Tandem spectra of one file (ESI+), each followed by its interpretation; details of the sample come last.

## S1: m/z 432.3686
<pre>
81.0701=16 C6H9+
83.0858=10 C6H11+
85.0648=7 C5H9O+
89.0598=14
91.0575=9
93.0698=12 C7H9+
95.0858=9 C7H11+
97.0650=11 C6H9O+
97.1015=10 C7H13+
99.0804=8 C6H11O+
101.0598=27 C5H9O2+
105.0699=11 C8H9+
109.1011=17 C8H13+
111.0441=31 C6H7O2+
111.1171=26 C8H15+
120.0556=22
121.1017=8 C9H13+
123.0803=8 C8H11O+
129.0547=72 C6H9O3+
133.1016=14 C10H13+
135.1176=7 C10H15+
137.1325=7 C10H17+
141.0544=8 C7H9O3+
145.1018=7 C11H13+
147.0653=100 C6H11O4+
161.1322=7 C12H17+
163.1483=7 C12H19+
169.1225=9 C10H17O2+
245.7508=6
253.1806=25
259.1907=8 C14H27O4+ loss of C10H23NO
282.2795=44 C18H36NO+ loss of C6H14O4
345.9773=10
369.3507=8
387.3132=10
432.3726=27 C24H50NO5+ (precursor)
</pre>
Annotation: Ion formula C24H50NO5+; adduct and structure open. Class: Fatty Acyls. Eluted at 11.0 min.

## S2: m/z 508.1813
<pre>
85.0286=6 C4H5O2+
89.0598=26 C4H9O2+
91.0391=3
97.0285=4
149.0235=100 C8H5O3+
193.0497=64 C10H9O4+
237.0759=16 C12H13O5+
281.1019=6 C14H17O6+
473.1445=5 C24H25O10+ loss of H2O + NH3
</pre>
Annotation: Ion C24H30NO11+, likely [M+NH4]+ of C24H26O11; structure open. Class: Carboxylic acids and derivatives. Eluted at 7.2 min.

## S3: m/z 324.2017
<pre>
87.0806=5 C5H11O+
91.0390=46 C3H7O3+
103.0390=8 C4H7O3+
145.0860=100 C7H13O3+ loss of C7H17NO4
289.1444=4
307.1548=6
</pre>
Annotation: Ion C14H30NO7+, likely [M+NH4]+ of C14H26O7; structure open. Eluted at 7.2 min.

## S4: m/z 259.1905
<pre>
83.0493=13 C5H7O+ loss of C9H20O3
101.0598=90 C5H9O2+ loss of C9H18O2
111.0442=90 C6H7O2+ loss of C8H20O2
129.0547=100 C6H9O3+ loss of C8H18O
147.0653=85 C6H11O4+ loss of C8H16
</pre>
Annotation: Ion C14H27O4+, likely [M+H]+ of C14H26O4; structure open. Eluted at 15.0 min.

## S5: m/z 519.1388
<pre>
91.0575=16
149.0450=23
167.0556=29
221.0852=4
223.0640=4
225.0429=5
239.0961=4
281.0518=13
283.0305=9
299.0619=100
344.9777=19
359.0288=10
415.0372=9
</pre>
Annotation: No annotation. Eluted at 11.3 min.

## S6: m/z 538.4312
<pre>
84.0809=3 C5H10N+
86.0965=3 C5H12N+
89.0597=3
114.0913=4 C6H12NO+
176.1282=3 C8H18NO3+
190.1437=3 C9H20NO3+
212.2372=3 C14H30N+
238.2530=3 C16H32N+
240.2685=3 C16H34N+
256.2635=6 C16H34NO+
344.3160=59 C20H42NO3+ loss of C8H18O5
432.3683=27 C24H50NO5+ loss of C4H10O3
538.4313=100 C28H60NO8+ (precursor)
</pre>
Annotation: Ion C28H60NO8+, likely [M+H]+ of C28H59NO8; structure open. Eluted at 8.8 min.
Possible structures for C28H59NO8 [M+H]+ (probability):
  CCCCCCCCCCCCN(CCOCCOCCOCCO)CCOCCOCCOCCO 17%
  CCCCCCCCCCCCN(CCOCCOCCO)CCOCCOCCOCCOCCO (in silico) 15%
  not listed 68%

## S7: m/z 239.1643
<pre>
79.0545=9 C6H7+ loss of C8H16O3
81.0701=14 C6H9+ loss of C8H14O3
91.0544=9 C7H7+ loss of C7H16O3
93.0700=14 C7H9+ loss of C7H14O3
95.0492=11 C6H7O+ loss of C8H16O2
95.0856=25 C7H11+ loss of C7H12O3
97.0649=29 C6H9O+ loss of C8H14O2
105.0336=14
105.0700=15 C8H9+ loss of C6H14O3
107.0856=13 C8H11+ loss of C6H12O3
109.1013=22 C8H13+ loss of C6H10O3
111.0442=10
111.0806=9 C7H11O+ loss of C7H12O2
113.0598=20 C6H9O2+ loss of C8H14O
119.0856=24 C9H11+ loss of C5H12O3
121.1013=11 C9H13+ loss of C5H10O3
123.0805=17 C8H11O+ loss of C6H12O2
125.0599=20 C7H9O2+ loss of C7H14O
127.1118=11 C8H15O+ loss of C6H8O2
133.1012=21 C10H13+ loss of C4H10O3
137.0599=17 C8H9O2+ loss of C6H14O
137.0961=16 C9H13O+ loss of C5H10O2
147.1169=11 C11H15+ loss of C3H8O3
155.1067=13
161.0964=14 C11H13O+ loss of C3H10O2
161.1327=18
163.0756=10
165.0913=13 C10H13O2+ loss of C4H10O
175.1483=17
177.1275=9 C12H17O+ loss of C2H6O2
179.1068=69 C11H15O2+ loss of C3H8O
179.1427=14 C12H19O+ loss of C2H4O2
193.1588=100 C13H21O+ loss of CH2O2
203.1433=14 C14H19O+ loss of 2 H2O
221.1539=98 C14H21O2+ loss of H2O
239.1647=63 C14H23O3+ (precursor)
</pre>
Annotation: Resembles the [M+H-H2O]+ spectrum of 2-(6-hydroxy-6-methyloctyl)-2H-furan-5-one (CCC(C)(O)CCCCCC1C=CC(=O)O1, m/z 209.1536); the precursor differs by +CH2O. Ion formula C14H23O3+. The formula is firmer than the structure. Eluted at 8.1 min.

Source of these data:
Source given for the study: environmental samples
Instrument: Q Exactive
Study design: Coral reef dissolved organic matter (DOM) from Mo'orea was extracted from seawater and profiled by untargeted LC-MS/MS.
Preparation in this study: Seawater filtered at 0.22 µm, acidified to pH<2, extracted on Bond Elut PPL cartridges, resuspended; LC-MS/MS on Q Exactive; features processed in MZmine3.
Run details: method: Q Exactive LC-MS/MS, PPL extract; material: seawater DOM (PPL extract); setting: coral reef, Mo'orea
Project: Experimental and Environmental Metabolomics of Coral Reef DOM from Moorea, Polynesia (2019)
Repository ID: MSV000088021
